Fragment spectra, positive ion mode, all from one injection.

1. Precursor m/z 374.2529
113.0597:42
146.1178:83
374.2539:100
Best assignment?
Level 4: C19H36NO6+. It comes off at 3.4 min.
Peaks:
  374.2539: C19H36NO6+ (precursor)
  146.1178: C7H16NO2+
  113.0597: C6H9O2+

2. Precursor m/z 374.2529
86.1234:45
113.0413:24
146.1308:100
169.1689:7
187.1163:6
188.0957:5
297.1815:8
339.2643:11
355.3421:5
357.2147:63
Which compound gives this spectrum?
Unknown. It comes off at 3.4 min.

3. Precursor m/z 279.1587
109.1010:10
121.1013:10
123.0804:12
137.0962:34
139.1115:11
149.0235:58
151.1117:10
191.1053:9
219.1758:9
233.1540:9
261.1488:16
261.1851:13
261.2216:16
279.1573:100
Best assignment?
The ion is C16H23O4+. Class: Benzene and substituted derivatives. (p = 1.00). It comes off at 3.5 min.
Peaks:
  279.1573: C16H23O4+ (precursor)
  261.1488: C16H21O3+ loss of H2O
  233.1540: C15H21O2+ loss of CH2O2
  151.1117: C10H15O+
  149.0235: C8H5O3+
  139.1115: C9H15O+
  137.0962: C9H13O+
  123.0804: C8H11O+
  121.1013: C9H13+
  109.1010: C8H13+

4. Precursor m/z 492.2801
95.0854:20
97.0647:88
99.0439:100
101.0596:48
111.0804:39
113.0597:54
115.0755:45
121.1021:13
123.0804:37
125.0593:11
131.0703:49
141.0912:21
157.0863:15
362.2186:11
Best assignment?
The ion is C23H42NO10+. (p = 0.95). It comes off at 3.6 min.
Peaks:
  362.2186: C17H32NO7+
  157.0863: C8H13O3+
  141.0912: C8H13O2+
  131.0703: C6H11O3+
  125.0593: C7H9O2+
  123.0804: C8H11O+
  121.1021: C9H13+
  115.0755: C6H11O2+
  113.0597: C6H9O2+
  111.0804: C7H11O+
  101.0596: C5H9O2+
  99.0439: C5H7O2+
  97.0647: C6H9O+
  95.0854: C7H11+

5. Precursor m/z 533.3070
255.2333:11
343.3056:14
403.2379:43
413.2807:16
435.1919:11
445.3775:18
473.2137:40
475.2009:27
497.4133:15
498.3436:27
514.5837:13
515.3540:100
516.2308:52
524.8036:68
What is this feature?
Unknown. It comes off at 3.6 min.

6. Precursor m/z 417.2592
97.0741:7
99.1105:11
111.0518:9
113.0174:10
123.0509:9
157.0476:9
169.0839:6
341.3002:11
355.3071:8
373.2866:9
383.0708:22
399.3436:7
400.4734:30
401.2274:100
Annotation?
No annotation. It comes off at 3.6 min.

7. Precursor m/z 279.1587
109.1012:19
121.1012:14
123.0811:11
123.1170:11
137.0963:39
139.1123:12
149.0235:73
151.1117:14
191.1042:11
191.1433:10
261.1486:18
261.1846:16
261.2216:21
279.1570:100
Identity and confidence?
The ion is C16H23O4+. Class: Benzene and substituted derivatives. (p = 1.00). It comes off at 3.7 min.
Peaks:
  279.1570: C16H23O4+ (precursor)
  261.1486: C16H21O3+ loss of H2O
  191.1433: C13H19O+ loss of C3H4O3
  151.1117: C10H15O+
  149.0235: C8H5O3+
  139.1123: C9H15O+
  137.0963: C9H13O+
  123.1170: C9H15+
  123.0811: C8H11O+
  121.1012: C9H13+
  109.1012: C8H13+

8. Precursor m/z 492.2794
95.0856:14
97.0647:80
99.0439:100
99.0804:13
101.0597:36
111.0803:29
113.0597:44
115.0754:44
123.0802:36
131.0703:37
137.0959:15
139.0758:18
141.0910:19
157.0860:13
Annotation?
The ion is C23H42NO10+. (p = 0.95). It comes off at 3.7 min.
Peaks:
  157.0860: C8H13O3+
  141.0910: C8H13O2+
  139.0758: C8H11O2+
  137.0959: C9H13O+
  131.0703: C6H11O3+
  123.0802: C8H11O+
  115.0754: C6H11O2+
  113.0597: C6H9O2+
  111.0803: C7H11O+
  101.0597: C5H9O2+
  99.0804: C6H11O+
  99.0439: C5H7O2+
  97.0647: C6H9O+
  95.0856: C7H11+

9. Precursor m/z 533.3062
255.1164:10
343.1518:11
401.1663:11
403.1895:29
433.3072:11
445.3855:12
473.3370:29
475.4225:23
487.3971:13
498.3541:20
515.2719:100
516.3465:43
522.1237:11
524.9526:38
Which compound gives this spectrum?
Unknown. It comes off at 3.8 min.

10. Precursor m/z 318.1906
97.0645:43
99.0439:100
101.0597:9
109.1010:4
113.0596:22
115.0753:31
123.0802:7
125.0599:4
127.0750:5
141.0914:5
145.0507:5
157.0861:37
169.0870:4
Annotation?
The ion is C15H28NO6+. (p = 0.99). It comes off at 3.8 min.
Peaks:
  157.0861: C8H13O3+
  141.0914: C8H13O2+
  127.0750: C7H11O2+
  125.0599: C7H9O2+
  123.0802: C8H11O+
  115.0753: C6H11O2+
  113.0596: C6H9O2+
  109.1010: C8H13+
  101.0597: C5H9O2+
  99.0439: C5H7O2+
  97.0645: C6H9O+

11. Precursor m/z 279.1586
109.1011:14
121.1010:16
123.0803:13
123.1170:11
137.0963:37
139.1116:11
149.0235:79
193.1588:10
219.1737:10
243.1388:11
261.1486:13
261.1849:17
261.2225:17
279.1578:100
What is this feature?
The ion is C16H23O4+. Class: Benzene and substituted derivatives. (p = 1.00). It comes off at 4.3 min.
Peaks:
  279.1578: C16H23O4+ (precursor)
  261.1486: C16H21O3+ loss of H2O
  243.1388: C16H19O2+ loss of 2 H2O
  193.1588: C13H21O+ loss of C3H2O3
  149.0235: C8H5O3+
  139.1116: C9H15O+
  137.0963: C9H13O+
  123.1170: C9H15+
  123.0803: C8H11O+
  121.1010: C9H13+
  109.1011: C8H13+

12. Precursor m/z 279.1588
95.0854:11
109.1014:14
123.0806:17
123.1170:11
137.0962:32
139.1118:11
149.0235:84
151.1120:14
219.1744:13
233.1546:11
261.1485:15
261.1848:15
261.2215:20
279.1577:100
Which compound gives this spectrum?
The ion is C16H23O4+. Class: Benzene and substituted derivatives. (p = 1.00). It comes off at 4.5 min.
Peaks:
  279.1577: C16H23O4+ (precursor)
  261.1485: C16H21O3+ loss of H2O
  233.1546: C15H21O2+ loss of CH2O2
  151.1120: C10H15O+
  149.0235: C8H5O3+
  139.1118: C9H15O+
  137.0962: C9H13O+
  123.1170: C9H15+
  123.0806: C8H11O+
  109.1014: C8H13+
  95.0854: C7H11+

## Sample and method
Organism: Homo sapiens
Mass spectrometer: LTQ Orbitrap Velos
Time: 8 h
Extract: chloroform/methanol lipid phase (MPLEx)
Treatment: Ebola virus infection
Material: hepatocarcinoma cell line cells
Method: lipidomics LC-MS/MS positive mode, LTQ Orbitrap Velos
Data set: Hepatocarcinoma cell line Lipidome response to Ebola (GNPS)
